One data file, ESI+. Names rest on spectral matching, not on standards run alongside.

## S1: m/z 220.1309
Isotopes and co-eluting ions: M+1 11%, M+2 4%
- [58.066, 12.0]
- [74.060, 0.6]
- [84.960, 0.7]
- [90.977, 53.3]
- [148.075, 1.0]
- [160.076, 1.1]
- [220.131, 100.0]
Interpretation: No confident match or formula. RT 459 s. Energy setting: 40.

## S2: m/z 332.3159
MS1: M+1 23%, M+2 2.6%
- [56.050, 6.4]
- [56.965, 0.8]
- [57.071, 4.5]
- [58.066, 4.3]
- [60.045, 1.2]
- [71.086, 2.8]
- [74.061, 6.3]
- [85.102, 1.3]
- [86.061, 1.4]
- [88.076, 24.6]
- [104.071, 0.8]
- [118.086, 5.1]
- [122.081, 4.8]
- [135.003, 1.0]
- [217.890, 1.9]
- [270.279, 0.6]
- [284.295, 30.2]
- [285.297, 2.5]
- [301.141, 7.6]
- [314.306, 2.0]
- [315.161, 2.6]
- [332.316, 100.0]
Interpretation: Ion formula C19H42NO3+; adduct and structure open. Estimated probability 0.97. RT 453 s. Energy setting: 40.
Peak assignments: m/z 56.050 C3H6N+; m/z 57.071 C4H9+; m/z 58.066 C3H8N+; m/z 60.045 C2H6NO+; m/z 71.086 C5H11+; m/z 74.061 C3H8NO+; m/z 85.102 C6H13+; m/z 86.061 C4H8NO+; m/z 88.076 C4H10NO+; m/z 118.086 C5H12NO2+; m/z 122.081 C4H12NO3+; m/z 284.295 C18H38NO+ (CH4O2 lost); m/z 314.306 C19H40NO2+ (H2O lost); m/z 332.316 C19H42NO3+ (precursor)
Structure candidates for C19H42NO3 [M]+, most likely first: 14% CCCCCCCCCCCCCCC[N+](O)(CCO)CCO (in silico); 86% something else

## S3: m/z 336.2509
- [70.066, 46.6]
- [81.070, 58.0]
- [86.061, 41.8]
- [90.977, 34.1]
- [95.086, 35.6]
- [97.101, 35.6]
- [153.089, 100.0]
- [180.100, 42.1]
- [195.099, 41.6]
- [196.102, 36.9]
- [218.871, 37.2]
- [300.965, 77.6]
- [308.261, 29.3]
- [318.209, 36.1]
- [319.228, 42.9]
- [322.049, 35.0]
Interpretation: Ion formula C18H35NNaO3+; adduct and structure open. This ion alone may not settle the call. Estimated probability 0.91. RT 432 s. Energy setting: 40.
Peak assignments: m/z 70.066 C4H8N+; m/z 81.070 C6H9+; m/z 86.061 C4H8NO+; m/z 95.086 C7H11+; m/z 97.101 C7H13+; m/z 153.089 C7H14NaO2+ (C11H21NO lost); m/z 180.100 C8H15NNaO2+ (C10H20O lost); m/z 195.099 C9H16NaO3+ (C9H19N lost)

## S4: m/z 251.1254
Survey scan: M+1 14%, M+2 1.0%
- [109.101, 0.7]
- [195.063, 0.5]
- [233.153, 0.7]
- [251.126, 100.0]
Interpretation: Ion formula C12H20NaO4+; adduct and structure open. Estimated probability 0.92. RT 417 s. Energy setting: 40.
Peak assignments: m/z 109.101 C8H13+ (C4H7NaO4 lost); m/z 195.063 C8H12NaO4+ (C4H8 lost); m/z 251.126 C12H20NaO4+ (precursor)
Structure candidates for C12H20O4 [M+Na]+, most likely first: 36% Dibutyl maleate, CCCCOC(=O)C=CC(=O)OCCCC; 4% bis(2-methylpropyl) (E)-but-2-enedioate, CC(C)COC(=O)C=CC(=O)OCC(C)C; 60% something else

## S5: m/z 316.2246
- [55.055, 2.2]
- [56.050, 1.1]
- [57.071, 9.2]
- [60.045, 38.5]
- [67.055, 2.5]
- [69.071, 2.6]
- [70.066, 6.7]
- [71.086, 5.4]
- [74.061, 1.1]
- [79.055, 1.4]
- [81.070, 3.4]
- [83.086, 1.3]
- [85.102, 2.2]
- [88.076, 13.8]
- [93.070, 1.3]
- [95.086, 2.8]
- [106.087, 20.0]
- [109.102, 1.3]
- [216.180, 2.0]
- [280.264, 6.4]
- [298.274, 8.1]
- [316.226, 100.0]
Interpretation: Ion formula C18H31NNaO2+; adduct and structure open. This ion alone may not settle the call. Estimated probability 0.98. RT 440 s. Energy setting: 40.
Peak assignments: m/z 55.055 C4H7+; m/z 57.071 C4H9+; m/z 60.045 C2H6NO+; m/z 67.055 C5H7+; m/z 69.071 C5H9+; m/z 70.066 C4H8N+; m/z 71.086 C5H11+; m/z 81.070 C6H9+; m/z 85.102 C6H13+; m/z 88.076 C4H10NO+; m/z 95.086 C7H11+; m/z 106.087 C4H12NO2+; m/z 316.226 C18H31NNaO2+ (precursor)

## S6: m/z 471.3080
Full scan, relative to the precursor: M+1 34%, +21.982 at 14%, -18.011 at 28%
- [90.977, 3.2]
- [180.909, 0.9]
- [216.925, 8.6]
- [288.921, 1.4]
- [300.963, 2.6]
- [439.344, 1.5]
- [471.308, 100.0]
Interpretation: No confident match or formula. RT 442 s. Energy setting: 40.

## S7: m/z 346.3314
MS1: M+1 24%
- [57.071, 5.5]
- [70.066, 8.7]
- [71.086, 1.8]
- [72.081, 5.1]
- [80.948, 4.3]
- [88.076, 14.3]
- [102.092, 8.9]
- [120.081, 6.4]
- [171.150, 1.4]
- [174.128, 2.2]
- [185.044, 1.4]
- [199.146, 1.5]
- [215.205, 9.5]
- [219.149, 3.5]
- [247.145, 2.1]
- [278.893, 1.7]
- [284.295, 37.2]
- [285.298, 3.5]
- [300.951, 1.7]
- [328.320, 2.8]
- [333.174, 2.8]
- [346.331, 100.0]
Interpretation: Ion formula C20H44NO3+; adduct and structure open. Estimated probability 1.00. RT 430 s. Energy setting: 40.
Peak assignments: m/z 57.071 C4H9+; m/z 70.066 C4H8N+; m/z 71.086 C5H11+; m/z 72.081 C4H10N+; m/z 88.076 C4H10NO+; m/z 102.092 C5H12NO+; m/z 284.295 C18H38NO+ (C2H6O2 lost); m/z 346.331 C20H44NO3+ (precursor)
Structure candidates for C20H43NO3 [M+H]+, most likely first: 53% 2-[2-(2-hydroxyethoxy)ethyl-tetradecylamino]ethanol, CCCCCCCCCCCCCCN(CCO)CCOCCO; 47% something else

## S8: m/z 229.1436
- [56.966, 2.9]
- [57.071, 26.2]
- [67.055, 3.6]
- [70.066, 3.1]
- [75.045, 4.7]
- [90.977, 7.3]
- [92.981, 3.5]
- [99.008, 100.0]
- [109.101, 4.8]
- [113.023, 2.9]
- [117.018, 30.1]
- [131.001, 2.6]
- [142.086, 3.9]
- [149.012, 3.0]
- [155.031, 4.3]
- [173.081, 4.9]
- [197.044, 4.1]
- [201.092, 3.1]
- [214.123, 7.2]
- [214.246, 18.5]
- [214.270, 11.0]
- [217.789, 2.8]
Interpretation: Likely formula C12H20O4 ([M+H]+, ion C12H21O4+). Estimated probability 0.98. RT 418 s. Energy setting: 40.
Peak assignments: m/z 57.071 C4H9+ (C8H12O4 lost); m/z 75.045 C3H7O2+ (C9H14O2 lost); m/z 99.008 C4H3O3+ (C8H18O lost); m/z 109.101 C8H13+ (C4H8O4 lost); m/z 117.018 C4H5O4+ (C8H16 lost); m/z 173.081 C8H13O4+ (C4H8 lost)
Structure candidates for C12H20O4 [M+H]+, most likely first: 10% Dibutyl maleate, CCCCOC(=O)C=CC(=O)OCCCC; 10% bis(2-methylpropyl) (E)-but-2-enedioate, CC(C)COC(=O)C=CC(=O)OCC(C)C; 4% bis(2-methylpropyl) 2-methylidenepropanedioate, C=C(C(=O)OCC(C)C)C(=O)OCC(C)C; 76% something else

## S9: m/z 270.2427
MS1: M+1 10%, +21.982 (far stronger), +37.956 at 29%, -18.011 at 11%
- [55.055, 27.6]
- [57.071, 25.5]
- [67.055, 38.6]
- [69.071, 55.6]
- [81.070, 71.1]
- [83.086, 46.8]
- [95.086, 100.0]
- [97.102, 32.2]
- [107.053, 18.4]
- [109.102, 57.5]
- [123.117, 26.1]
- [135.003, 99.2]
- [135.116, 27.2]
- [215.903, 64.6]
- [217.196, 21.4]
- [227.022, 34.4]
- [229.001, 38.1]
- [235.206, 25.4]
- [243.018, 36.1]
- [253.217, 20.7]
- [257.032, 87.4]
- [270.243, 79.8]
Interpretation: Ion formula C16H32NO2+; adduct and structure open. Estimated probability 0.98. RT 423 s. Energy setting: 40.
Peak assignments: m/z 55.055 C4H7+; m/z 57.071 C4H9+; m/z 67.055 C5H7+; m/z 69.071 C5H9+; m/z 81.070 C6H9+ (C10H23NO2 lost); m/z 83.086 C6H11+ (C10H21NO2 lost); m/z 95.086 C7H11+ (C9H21NO2 lost); m/z 97.102 C7H13+ (C9H19NO2 lost); m/z 109.102 C8H13+ (C8H19NO2 lost); m/z 123.117 C9H15+ (C7H17NO2 lost); m/z 135.116 C10H15+ (C6H17NO2 lost); m/z 217.196 C16H25+ (2 H2O + NH3 lost); m/z 235.206 C16H27O+ (H2O + NH3 lost); m/z 253.217 C16H29O2+ (NH3 lost); m/z 270.243 C16H32NO2+ (precursor)

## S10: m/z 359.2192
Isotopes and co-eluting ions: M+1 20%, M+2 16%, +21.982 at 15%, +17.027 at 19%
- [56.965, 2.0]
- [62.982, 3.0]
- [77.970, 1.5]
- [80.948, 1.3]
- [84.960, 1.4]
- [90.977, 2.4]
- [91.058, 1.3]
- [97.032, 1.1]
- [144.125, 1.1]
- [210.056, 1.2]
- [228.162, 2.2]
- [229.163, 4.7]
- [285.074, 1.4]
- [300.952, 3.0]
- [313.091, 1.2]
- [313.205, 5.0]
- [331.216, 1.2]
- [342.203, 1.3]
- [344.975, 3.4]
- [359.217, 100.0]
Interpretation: Unknown. RT 452 s. Energy setting: 40.

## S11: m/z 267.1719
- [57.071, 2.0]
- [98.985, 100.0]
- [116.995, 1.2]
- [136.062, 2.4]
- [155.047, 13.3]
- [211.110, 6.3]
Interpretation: Level 2: Tributyl phosphate | C12H27O4P | [M+H]+ | O(CCCC)P(=O)(OCCCC)OCCCC. RT 450 s. Energy setting: 40.
Peak assignments: m/z 57.071 C4H9+; m/z 98.985 H4O4P+ (C12H24 lost); m/z 155.047 C4H12O4P+ (C8H16 lost); m/z 211.110 C8H20O4P+ (C4H8 lost)

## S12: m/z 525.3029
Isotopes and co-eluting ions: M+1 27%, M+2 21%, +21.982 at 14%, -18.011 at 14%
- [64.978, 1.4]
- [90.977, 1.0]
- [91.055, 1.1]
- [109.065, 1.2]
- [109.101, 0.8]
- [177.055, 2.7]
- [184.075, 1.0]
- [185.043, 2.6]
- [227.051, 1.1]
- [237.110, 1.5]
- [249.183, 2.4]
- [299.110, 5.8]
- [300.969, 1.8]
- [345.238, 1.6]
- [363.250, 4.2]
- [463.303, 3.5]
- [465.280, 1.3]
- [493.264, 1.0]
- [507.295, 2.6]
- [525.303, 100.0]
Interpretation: Likely formula C26H46O9 ([M+Na]+, ion C26H46NaO9+). Estimated probability 0.97. RT 418 s. Energy setting: 40.
Peak assignments: m/z 91.055 C7H7+; m/z 109.065 C7H9O+; m/z 109.101 C8H13+; m/z 177.055 C10H9O3+; m/z 185.043 C6H10NaO5+; m/z 237.110 C11H18NaO4+; m/z 249.183 C14H26NaO2+; m/z 299.110 C12H20NaO7+; m/z 463.303 C25H44NaO6+ (CH2O3 lost); m/z 507.295 C26H44NaO8+ (H2O lost); m/z 525.303 C26H46NaO9+ (precursor)

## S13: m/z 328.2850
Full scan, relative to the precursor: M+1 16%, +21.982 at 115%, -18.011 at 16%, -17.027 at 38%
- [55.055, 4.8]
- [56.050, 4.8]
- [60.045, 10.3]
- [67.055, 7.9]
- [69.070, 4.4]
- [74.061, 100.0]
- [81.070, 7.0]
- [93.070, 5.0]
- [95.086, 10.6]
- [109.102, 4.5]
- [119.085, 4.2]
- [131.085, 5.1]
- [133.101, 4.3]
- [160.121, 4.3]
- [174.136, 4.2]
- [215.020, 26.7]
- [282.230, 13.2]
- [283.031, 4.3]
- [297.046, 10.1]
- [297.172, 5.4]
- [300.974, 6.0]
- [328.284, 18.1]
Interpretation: Ion formula C19H38NO3+; adduct and structure open. Estimated probability 0.99. RT 453 s. Energy setting: 40.
Peak assignments: m/z 55.055 C4H7+; m/z 56.050 C3H6N+; m/z 60.045 C2H6NO+; m/z 67.055 C5H7+; m/z 69.070 C5H9+; m/z 74.061 C3H8NO+; m/z 81.070 C6H9+; m/z 93.070 C7H9+; m/z 95.086 C7H11+; m/z 109.102 C8H13+; m/z 119.085 C9H11+; m/z 131.085 C10H11+ (C9H27NO3 lost); m/z 133.101 C10H13+ (C9H25NO3 lost); m/z 328.284 C19H38NO3+ (precursor)

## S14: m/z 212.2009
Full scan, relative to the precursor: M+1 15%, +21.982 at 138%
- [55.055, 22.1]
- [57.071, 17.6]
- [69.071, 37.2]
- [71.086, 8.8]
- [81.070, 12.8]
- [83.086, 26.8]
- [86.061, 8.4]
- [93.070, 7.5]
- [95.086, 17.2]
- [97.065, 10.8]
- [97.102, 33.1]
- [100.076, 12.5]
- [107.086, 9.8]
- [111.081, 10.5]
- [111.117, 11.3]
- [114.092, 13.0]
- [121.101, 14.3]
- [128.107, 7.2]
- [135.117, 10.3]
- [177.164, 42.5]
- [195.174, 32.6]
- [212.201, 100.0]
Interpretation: Ion formula C13H26NO+; adduct and structure open. Estimated probability 1.00. RT 460 s. Energy setting: 40.
Peak assignments: m/z 55.055 C4H7+ (C9H19NO lost); m/z 57.071 C4H9+ (C9H17NO lost); m/z 69.071 C5H9+ (C8H17NO lost); m/z 71.086 C5H11+ (C8H15NO lost); m/z 81.070 C6H9+ (C7H17NO lost); m/z 83.086 C6H11+ (C7H15NO lost); m/z 86.061 C4H8NO+ (C9H18 lost); m/z 93.070 C7H9+ (C6H17NO lost); m/z 95.086 C7H11+ (C6H15NO lost); m/z 97.065 C6H9O+ (C7H17N lost); m/z 97.102 C7H13+ (C6H13NO lost); m/z 100.076 C5H10NO+ (C8H16 lost); m/z 107.086 C8H11+ (C5H15NO lost); m/z 111.081 C7H11O+ (C6H15N lost); m/z 111.117 C8H15+ (C5H11NO lost); m/z 114.092 C6H12NO+ (C7H14 lost); m/z 128.107 C7H14NO+ (C6H12 lost); m/z 135.117 C10H15+ (C3H11NO lost); m/z 177.164 C13H21+ (H2O + NH3 lost); m/z 195.174 C13H23O+ (NH3 lost); m/z 212.201 C13H26NO+ (precursor)

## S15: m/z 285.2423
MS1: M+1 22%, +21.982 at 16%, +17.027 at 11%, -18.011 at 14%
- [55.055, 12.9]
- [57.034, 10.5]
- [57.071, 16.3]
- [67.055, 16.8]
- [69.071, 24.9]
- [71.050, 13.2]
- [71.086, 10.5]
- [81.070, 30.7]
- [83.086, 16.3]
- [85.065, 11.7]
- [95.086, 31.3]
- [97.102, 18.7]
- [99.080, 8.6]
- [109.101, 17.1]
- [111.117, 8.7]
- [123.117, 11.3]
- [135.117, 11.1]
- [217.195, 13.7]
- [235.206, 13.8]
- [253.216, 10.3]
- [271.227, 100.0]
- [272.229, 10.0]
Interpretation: Likely formula C17H32O3 ([M+H]+, ion C17H33O3+). Estimated probability 0.91. RT 457 s. Energy setting: 40.
Peak assignments: m/z 55.055 C4H7+; m/z 57.034 C3H5O+; m/z 57.071 C4H9+; m/z 67.055 C5H7+; m/z 69.071 C5H9+; m/z 71.050 C4H7O+; m/z 71.086 C5H11+; m/z 81.070 C6H9+; m/z 83.086 C6H11+; m/z 85.065 C5H9O+; m/z 95.086 C7H11+ (C10H22O3 lost); m/z 97.102 C7H13+ (C10H20O3 lost); m/z 99.080 C6H11O+ (C11H22O2 lost); m/z 109.101 C8H13+ (C9H20O3 lost); m/z 111.117 C8H15+ (C9H18O3 lost); m/z 123.117 C9H15+ (C8H18O3 lost); m/z 135.117 C10H15+ (C7H18O3 lost); m/z 235.206 C16H27O+ (CH6O2 lost); m/z 271.227 C16H31O3+ (CH2 lost)
Structure candidates for C17H32O3 [M+H]+, most likely first: 10% methyl 12-oxohexadecanoate, CCCCC(=O)CCCCCCCCCCC(=O)OC; 3% methyl 11-oxohexadecanoate, CCCCCC(=O)CCCCCCCCCC(=O)OC; 87% something else

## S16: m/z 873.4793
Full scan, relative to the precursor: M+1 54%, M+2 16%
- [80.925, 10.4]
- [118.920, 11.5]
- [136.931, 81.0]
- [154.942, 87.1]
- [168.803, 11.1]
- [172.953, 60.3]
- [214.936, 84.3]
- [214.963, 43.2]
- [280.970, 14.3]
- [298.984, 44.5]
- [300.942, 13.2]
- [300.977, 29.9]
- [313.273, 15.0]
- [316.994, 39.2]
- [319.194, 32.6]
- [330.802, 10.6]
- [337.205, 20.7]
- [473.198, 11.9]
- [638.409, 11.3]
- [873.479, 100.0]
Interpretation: Not annotated. RT 451 s. Energy setting: 40.

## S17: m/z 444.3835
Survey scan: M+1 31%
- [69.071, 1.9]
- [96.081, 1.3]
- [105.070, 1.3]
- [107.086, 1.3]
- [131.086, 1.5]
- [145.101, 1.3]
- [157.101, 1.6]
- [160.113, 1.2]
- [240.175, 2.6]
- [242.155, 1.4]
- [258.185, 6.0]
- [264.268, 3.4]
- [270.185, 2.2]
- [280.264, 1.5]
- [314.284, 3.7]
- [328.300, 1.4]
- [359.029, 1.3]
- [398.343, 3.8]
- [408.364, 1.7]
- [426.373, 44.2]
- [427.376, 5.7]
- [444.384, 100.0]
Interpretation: Ion formula probably C29H50NO2+. Estimated probability 0.81. RT 435 s. Energy setting: 40.
Peak assignments: m/z 69.071 C5H9+; m/z 240.175 C17H22N+; m/z 258.185 C17H24NO+ (C12H26O lost); m/z 398.343 C27H44NO+ (C2H6O lost); m/z 426.373 C29H48NO+ (H2O lost); m/z 444.384 C29H50NO2+ (precursor)

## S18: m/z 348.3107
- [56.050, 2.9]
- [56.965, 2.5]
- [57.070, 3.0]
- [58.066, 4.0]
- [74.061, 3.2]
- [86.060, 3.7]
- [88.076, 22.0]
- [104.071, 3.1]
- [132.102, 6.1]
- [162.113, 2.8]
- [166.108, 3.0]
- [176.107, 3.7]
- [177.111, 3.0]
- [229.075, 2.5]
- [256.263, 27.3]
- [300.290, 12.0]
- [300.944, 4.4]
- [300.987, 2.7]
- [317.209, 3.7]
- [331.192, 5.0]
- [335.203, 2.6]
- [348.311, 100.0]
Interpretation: Ion formula C19H42NO4+; adduct and structure open. Estimated probability 0.97. RT 415 s. Energy setting: 40.
Peak assignments: m/z 56.050 C3H6N+; m/z 57.070 C4H9+; m/z 58.066 C3H8N+; m/z 74.061 C3H8NO+; m/z 86.060 C4H8NO+; m/z 88.076 C4H10NO+; m/z 104.071 C4H10NO2+; m/z 132.102 C6H14NO2+; m/z 162.113 C7H16NO3+ (C12H26O lost); m/z 166.108 C6H16NO4+ (C13H26 lost); m/z 256.263 C16H34NO+ (C3H8O3 lost); m/z 300.290 C18H38NO2+ (CH4O2 lost); m/z 348.311 C19H42NO4+ (precursor)

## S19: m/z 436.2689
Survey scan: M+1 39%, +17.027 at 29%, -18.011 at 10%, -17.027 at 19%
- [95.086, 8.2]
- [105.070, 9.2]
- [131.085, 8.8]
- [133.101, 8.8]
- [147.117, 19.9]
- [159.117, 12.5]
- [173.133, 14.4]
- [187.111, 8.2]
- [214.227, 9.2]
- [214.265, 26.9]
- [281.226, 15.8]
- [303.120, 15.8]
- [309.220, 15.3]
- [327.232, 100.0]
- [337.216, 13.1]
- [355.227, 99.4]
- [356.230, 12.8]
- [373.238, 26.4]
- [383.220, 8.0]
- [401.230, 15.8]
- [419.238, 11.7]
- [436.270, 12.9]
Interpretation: Likely formula C24H34O6 ([M+NH4]+, ion C24H38NO6+). Estimated probability 0.94. RT 450 s. Energy setting: 40.
Peak assignments: m/z 95.086 C7H11+; m/z 105.070 C8H9+; m/z 131.085 C10H11+; m/z 133.101 C10H13+; m/z 147.117 C11H15+; m/z 159.117 C12H15+; m/z 173.133 C13H17+; m/z 187.111 C13H15O+; m/z 327.232 C22H31O2+ (C2H7NO4 lost); m/z 355.227 C23H31O3+ (CH7NO3 lost); m/z 373.238 C23H33O4+ (CH5NO2 lost); m/z 436.270 C24H38NO6+ (precursor)
Structure candidates for C24H34O6 [M+NH4]+, most likely first: 36% CC(C)C1=CC23CCC4C(C)(C(=O)O)CCCC4(C)C2CC1C(C(=O)O)C3C(=O)O; 6% CC(C)C1=CC23CCC4C(C)(C(=O)O)CCCC4(C)C2CC1C(OC=O)C3C(=O)O; 4% CC(C)C12C=C3C(CC4C(C)(C(=O)O)CCCC4(C)C3CC1)C(C(=O)O)C2C(=O)O; 54% something else

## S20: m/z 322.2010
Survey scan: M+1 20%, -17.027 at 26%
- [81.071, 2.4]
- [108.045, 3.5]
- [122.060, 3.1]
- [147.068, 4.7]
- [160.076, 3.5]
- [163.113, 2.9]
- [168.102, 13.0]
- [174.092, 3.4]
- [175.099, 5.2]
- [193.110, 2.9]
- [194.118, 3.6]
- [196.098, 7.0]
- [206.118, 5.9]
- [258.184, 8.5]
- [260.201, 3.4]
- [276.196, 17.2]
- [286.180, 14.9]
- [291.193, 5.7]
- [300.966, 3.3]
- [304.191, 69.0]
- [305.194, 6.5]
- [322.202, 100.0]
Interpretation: Likely formula C18H27NO4 ([M+H]+, ion C18H28NO4+). Estimated probability 0.96. RT 430 s. Energy setting: 40.
Peak assignments: m/z 108.045 C6H6NO+; m/z 122.060 C7H8NO+; m/z 160.076 C10H10NO+ (C8H18O3 lost); m/z 163.113 C11H15O+ (C7H13NO3 lost); m/z 168.102 C9H14NO2+ (C9H14O2 lost); m/z 174.092 C11H12NO+ (C7H16O3 lost); m/z 194.118 C11H16NO2+ (C7H12O2 lost); m/z 196.098 C10H14NO3+ (C8H14O lost); m/z 206.118 C12H16NO2+ (C6H12O2 lost); m/z 260.201 C17H26NO+ (CH2O3 lost); m/z 276.196 C17H26NO2+ (CH2O2 lost); m/z 286.180 C18H24NO2+ (2 H2O lost); m/z 304.191 C18H26NO3+ (H2O lost); m/z 322.202 C18H28NO4+ (precursor)

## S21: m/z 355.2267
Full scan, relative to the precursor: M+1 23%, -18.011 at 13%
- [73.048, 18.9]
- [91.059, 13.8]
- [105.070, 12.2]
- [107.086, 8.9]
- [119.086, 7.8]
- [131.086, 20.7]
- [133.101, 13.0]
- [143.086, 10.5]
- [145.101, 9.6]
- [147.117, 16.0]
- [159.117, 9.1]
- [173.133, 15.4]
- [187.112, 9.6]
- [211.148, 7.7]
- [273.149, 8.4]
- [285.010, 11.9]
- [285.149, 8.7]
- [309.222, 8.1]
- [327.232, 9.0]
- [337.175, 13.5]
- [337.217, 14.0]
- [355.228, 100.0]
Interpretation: Ion formula C23H31O3+; adduct and structure open. Estimated probability 0.99. RT 448 s. Energy setting: 40.
Peak assignments: m/z 105.070 C8H9+; m/z 107.086 C8H11+; m/z 119.086 C9H11+; m/z 131.086 C10H11+; m/z 133.101 C10H13+; m/z 143.086 C11H11+; m/z 145.101 C11H13+; m/z 147.117 C11H15+; m/z 159.117 C12H15+ (C11H16O3 lost); m/z 173.133 C13H17+ (C10H14O3 lost); m/z 187.112 C13H15O+ (C10H16O2 lost); m/z 211.148 C16H19+ (C7H12O3 lost); m/z 273.149 C17H21O3+ (C6H10 lost); m/z 285.149 C18H21O3+ (C5H10 lost); m/z 309.222 C22H29O+ (CH2O2 lost); m/z 327.232 C22H31O2+ (CO lost); m/z 337.217 C23H29O2+ (H2O lost); m/z 355.228 C23H31O3+ (precursor)

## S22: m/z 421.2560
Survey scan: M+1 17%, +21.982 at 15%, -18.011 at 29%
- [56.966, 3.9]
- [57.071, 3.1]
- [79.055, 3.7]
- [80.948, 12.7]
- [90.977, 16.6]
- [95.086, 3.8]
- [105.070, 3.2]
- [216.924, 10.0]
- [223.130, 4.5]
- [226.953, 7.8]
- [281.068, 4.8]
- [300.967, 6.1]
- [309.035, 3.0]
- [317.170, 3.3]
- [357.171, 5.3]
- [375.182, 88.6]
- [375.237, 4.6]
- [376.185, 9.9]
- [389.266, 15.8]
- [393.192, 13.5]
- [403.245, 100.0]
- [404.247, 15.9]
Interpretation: No confident match or formula. RT 436 s. Energy setting: 40.

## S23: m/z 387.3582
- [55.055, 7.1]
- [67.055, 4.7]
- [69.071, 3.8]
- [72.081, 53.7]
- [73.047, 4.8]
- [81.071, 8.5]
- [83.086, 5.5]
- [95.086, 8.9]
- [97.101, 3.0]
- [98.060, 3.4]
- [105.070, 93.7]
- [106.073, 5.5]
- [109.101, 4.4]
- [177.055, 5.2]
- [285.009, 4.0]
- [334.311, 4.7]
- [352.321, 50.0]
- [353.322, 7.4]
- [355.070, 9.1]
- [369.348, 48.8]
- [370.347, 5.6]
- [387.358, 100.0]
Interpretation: Likely formula C22H46N2O3 ([M+H]+, ion C22H47N2O3+). Estimated probability 0.91. RT 425 s. Energy setting: 40.
Peak assignments: m/z 55.055 C4H7+; m/z 67.055 C5H7+; m/z 69.071 C5H9+; m/z 72.081 C4H10N+; m/z 81.071 C6H9+; m/z 83.086 C6H11+; m/z 95.086 C7H11+; m/z 105.070 C8H9+; m/z 109.101 C8H13+; m/z 334.311 C22H40NO+ (2 H2O + NH3 lost); m/z 352.321 C22H42NO2+ (H2O + NH3 lost); m/z 369.348 C22H45N2O2+ (H2O lost); m/z 387.358 C22H47N2O3+ (precursor)

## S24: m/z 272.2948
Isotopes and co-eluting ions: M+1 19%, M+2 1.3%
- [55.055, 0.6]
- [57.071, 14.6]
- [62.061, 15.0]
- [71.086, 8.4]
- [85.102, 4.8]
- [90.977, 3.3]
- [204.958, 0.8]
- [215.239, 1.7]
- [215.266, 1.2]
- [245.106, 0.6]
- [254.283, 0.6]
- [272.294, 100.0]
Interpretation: Likely formula C17H37NO ([M+H]+, ion C17H38NO+). Estimated probability 0.98. RT 445 s. Energy setting: 40.
Peak assignments: m/z 55.055 C4H7+; m/z 57.071 C4H9+; m/z 62.061 C2H8NO+; m/z 71.086 C5H11+; m/z 85.102 C6H13+ (C11H25NO lost); m/z 272.294 C17H38NO+ (precursor)
Structure candidates for C17H37NO [M+H]+, most likely first: 12% CCCCCCCCCCCCCC(C)NCCO (in silico); 10% 2-pentadecoxyethanamine, CCCCCCCCCCCCCCCOCCN; 78% something else

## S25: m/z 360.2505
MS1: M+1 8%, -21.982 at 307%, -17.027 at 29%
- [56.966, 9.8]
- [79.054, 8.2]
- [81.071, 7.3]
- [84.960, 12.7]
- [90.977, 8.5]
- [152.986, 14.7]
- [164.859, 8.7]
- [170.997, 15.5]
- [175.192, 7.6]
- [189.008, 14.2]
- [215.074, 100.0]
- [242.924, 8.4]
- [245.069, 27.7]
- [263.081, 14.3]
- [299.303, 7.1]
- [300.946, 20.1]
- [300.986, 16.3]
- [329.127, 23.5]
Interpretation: Not annotated. RT 444 s. Energy setting: 40.

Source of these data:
Organism or sample type: Triticum aestivum
Instrument: Thermo Q Exactive HF-X Orbitrap
Material: grain
Strain: Zhoumai 22
Extract: 80% methanol
Method: positive polarity, C18
Sample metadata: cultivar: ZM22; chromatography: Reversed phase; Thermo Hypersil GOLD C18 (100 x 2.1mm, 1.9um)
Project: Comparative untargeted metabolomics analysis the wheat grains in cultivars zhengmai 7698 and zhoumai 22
